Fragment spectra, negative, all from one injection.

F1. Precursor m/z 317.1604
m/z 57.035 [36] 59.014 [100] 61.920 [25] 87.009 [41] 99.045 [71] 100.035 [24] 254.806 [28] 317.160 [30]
Ion formula C15H25O7-; adduct and structure open. (p = 0.94). Retention time: 623 s. CE 30.
Peak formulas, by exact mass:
- 317.160: C15H25O7- precursor
- 99.045: C5H7O2-
- 87.009: C3H3O3-
- 59.014: C2H3O2-
- 57.035: C3H5O-

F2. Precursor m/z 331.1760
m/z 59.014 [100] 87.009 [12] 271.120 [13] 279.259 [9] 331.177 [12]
Ion formula C16H27O7-; adduct and structure open. (p = 0.98). Retention time: 623 s. CE 30.
Peak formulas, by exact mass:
- 331.177: C16H27O7- precursor
- 87.009: C3H3O3-
- 59.014: C2H3O2-

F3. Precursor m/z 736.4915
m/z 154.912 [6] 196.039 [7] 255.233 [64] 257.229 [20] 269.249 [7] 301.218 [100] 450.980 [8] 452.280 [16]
phosphatidylethanolamine; PE 16:0_20:5; C41H72NO8P; [M-H]-. Double-bond positions are not determined. Retention time: 622 s. CE 30.
Peak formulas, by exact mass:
- 301.218: C20H29O2-
- 269.249: C17H33O2-
- 255.233: C16H31O2-
- 196.039: C5H11NO5P-

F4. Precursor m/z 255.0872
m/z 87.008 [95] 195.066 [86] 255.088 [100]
Ion formula C12H15O6-; adduct and structure open. (p = 0.97). Retention time: 624 s. CE 30.
Peak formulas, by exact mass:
- 255.088: C12H15O6- precursor
- 195.066: C10H11O4- (C2H4O2 lost)
- 87.008: C3H3O3- (C9H12O3 lost)

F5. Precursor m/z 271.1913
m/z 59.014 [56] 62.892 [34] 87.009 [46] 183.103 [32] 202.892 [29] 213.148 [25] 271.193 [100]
Ion formula C15H27O4-; adduct and structure open. (p = 0.98). Retention time: 624 s. CE 30.
Peak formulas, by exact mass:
- 271.193: C15H27O4- precursor
- 183.103: C10H15O3- (C5H12O lost)
- 87.009: C3H3O3- (C12H24O lost)
- 59.014: C2H3O2-

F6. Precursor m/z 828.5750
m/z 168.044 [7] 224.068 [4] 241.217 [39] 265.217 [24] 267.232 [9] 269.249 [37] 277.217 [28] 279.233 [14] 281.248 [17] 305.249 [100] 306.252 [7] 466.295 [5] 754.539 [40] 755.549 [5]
PC 35:3, C43H80NO8P, [M+CH3COO]-; phosphatidylcholine by its class-specific fragments. Sum composition; the individual chains are not resolved. Retention time: 624 s. CE 30.
Peak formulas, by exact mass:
- 754.539: C42H77NO8P- (C3H6O2 lost)
- 305.249: C20H33O2-
- 281.248: C18H33O2-
- 279.233: C18H31O2-
- 277.217: C18H29O2-
- 269.249: C17H33O2-
- 267.232: C17H31O2-
- 265.217: C17H29O2-
- 241.217: C15H29O2-
- 224.068: C7H15NO5P-
- 168.044: C4H11NO4P-

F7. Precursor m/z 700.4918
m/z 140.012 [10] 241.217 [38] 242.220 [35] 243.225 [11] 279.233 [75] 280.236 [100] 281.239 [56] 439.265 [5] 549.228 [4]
Fragments are those of a phosphatidylethanolamine. Mass fits PE 15:0_18:2, C38H72NO8P, as [M-H]-. Double-bond positions are not determined. Retention time: 622 s. CE 30.
Peak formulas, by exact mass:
- 279.233: C18H31O2-
- 241.217: C15H29O2-
- 140.012: C2H7NO4P-

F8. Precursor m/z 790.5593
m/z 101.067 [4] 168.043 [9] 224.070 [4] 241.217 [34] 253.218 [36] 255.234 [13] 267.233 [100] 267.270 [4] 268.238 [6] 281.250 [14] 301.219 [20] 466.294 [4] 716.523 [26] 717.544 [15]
PC 32:1, C40H78NO8P, [M+CH3COO]-; phosphatidylcholine by its class-specific fragments. Retention time: 623 s. CE 30.
Peak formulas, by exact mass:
- 717.544: C40H78O8P- (C2H3NO2 lost)
- 716.523: C39H75NO8P- (C3H6O2 lost)
- 466.294: C22H45NO7P-
- 267.270: C18H35O-
- 267.233: C17H31O2-
- 253.218: C16H29O2-
- 241.217: C15H29O2-
- 168.043: C4H11NO4P-

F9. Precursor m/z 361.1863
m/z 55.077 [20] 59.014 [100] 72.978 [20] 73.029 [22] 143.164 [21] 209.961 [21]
Ion formula C17H29O8-; adduct and structure open. (p = 0.93). Retention time: 623 s. CE 30.
Peak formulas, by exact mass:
- 73.029: C3H5O2-
- 59.014: C2H3O2-

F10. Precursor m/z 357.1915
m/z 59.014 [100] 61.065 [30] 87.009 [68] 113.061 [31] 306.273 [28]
Ion formula C18H29O7-; adduct and structure open. (p = 0.98). Retention time: 623 s. CE 30.
Peak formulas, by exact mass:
- 113.061: C6H9O2-
- 87.009: C3H3O3-
- 61.065: C3H9O-
- 59.014: C2H3O2-

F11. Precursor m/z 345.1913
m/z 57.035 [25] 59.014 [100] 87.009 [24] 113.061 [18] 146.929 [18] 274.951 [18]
Ion formula C17H29O7-; adduct and structure open. (p = 0.98). Retention time: 621 s. CE 30.
Peak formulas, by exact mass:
- 113.061: C6H9O2-
- 87.009: C3H3O3-
- 59.014: C2H3O2-
- 57.035: C3H5O-

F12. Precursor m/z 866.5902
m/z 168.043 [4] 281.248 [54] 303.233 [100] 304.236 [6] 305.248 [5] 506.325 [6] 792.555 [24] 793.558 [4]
Level 3: PC 18:1_20:4 | C46H82NO8P | [M+CH3COO]-. Retention time: 623 s. CE 30.
Peak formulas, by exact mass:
- 792.555: C45H79NO8P- (C3H6O2 lost)
- 506.325: C25H49NO7P-
- 305.248: C20H33O2-
- 303.233: C20H31O2-
- 281.248: C18H33O2-
- 168.043: C4H11NO4P-

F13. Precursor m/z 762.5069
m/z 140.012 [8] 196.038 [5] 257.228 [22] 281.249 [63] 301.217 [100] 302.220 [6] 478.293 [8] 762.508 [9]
Head-group and chain ions give phosphatidylethanolamine: PE 18:1_20:5, C43H74NO8P, [M-H]-. Chain lengths come from the fragments; sn-positions and double-bond positions are open. Retention time: 623 s. CE 30.
Peak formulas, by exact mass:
- 762.508: C43H73NO8P- precursor
- 478.293: C23H45NO7P-
- 301.217: C20H29O2-
- 281.249: C18H33O2-
- 257.228: C19H29-
- 196.038: C5H11NO5P-
- 140.012: C2H7NO4P-

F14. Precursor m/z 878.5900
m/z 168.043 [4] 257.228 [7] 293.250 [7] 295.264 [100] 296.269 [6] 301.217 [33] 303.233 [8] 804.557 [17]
Fragments are those of a phosphatidylcholine. Mass fits PC 19:1_20:5, C47H82NO8P, as [M+CH3COO]-. Retention time: 625 s. CE 30.
Peak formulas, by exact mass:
- 804.557: C46H79NO8P- (C3H6O2 lost)
- 303.233: C20H31O2-
- 301.217: C20H29O2-
- 295.264: C19H35O2-
- 257.228: C19H29-
- 168.043: C4H11NO4P-

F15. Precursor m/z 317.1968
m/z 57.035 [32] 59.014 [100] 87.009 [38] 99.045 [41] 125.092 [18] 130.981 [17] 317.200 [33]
Ion formula C16H29O6-; adduct and structure open. (p = 0.98). Retention time: 622 s. CE 30.
Peak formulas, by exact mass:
- 317.200: C16H29O6- precursor
- 99.045: C5H7O2-
- 87.009: C3H3O3-
- 59.014: C2H3O2-
- 57.035: C3H5O-

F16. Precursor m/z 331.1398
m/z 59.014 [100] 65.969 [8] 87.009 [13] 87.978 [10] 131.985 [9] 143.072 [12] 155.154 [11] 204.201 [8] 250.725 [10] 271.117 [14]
Ion formula C15H23O8-; adduct and structure open. (p = 0.99). Retention time: 622 s. CE 30.
Peak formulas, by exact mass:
- 143.072: C7H11O3- (C8H12O5 lost)
- 87.009: C3H3O3-
- 59.014: C2H3O2-

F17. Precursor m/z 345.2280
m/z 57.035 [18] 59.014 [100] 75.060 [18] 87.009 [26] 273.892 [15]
Ion formula C18H33O6-; adduct and structure open. (p = 0.97). Retention time: 622 s. CE 30.
Peak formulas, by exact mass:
- 87.009: C3H3O3-
- 59.014: C2H3O2-
- 57.035: C3H5O-

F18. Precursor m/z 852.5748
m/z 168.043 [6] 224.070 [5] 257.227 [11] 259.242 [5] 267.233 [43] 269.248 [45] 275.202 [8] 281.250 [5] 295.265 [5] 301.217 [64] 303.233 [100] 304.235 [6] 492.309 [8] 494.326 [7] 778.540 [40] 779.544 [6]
Lipid: PC 37:5 (C45H80NO8P, [M+CH3COO]-). Sum composition; the individual chains are not resolved. Retention time: 621 s. CE 30.
Peak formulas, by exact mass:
- 778.540: C44H77NO8P- (C3H6O2 lost)
- 494.326: C24H49NO7P-
- 492.309: C24H47NO7P-
- 303.233: C20H31O2-
- 301.217: C20H29O2-
- 275.202: C18H27O2-
- 269.248: C17H33O2-
- 267.233: C17H31O2-
- 259.242: C19H31-
- 257.227: C19H29-
- 224.070: C7H15NO5P-
- 168.043: C4H11NO4P-

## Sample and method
Organism or sample type: Caenorhabditis elegans
MS platform: Thermo Orbitrap ID-X Tribrid
Genotype: wild type
Time: day 1 adult
Method: negative mode lipidomics, C18
Medium: NGM plates with OP50, 51 mM NaCl
Material: whole worms (day 1 adults)
Run details: sample source: C.Elegans tissue
Project: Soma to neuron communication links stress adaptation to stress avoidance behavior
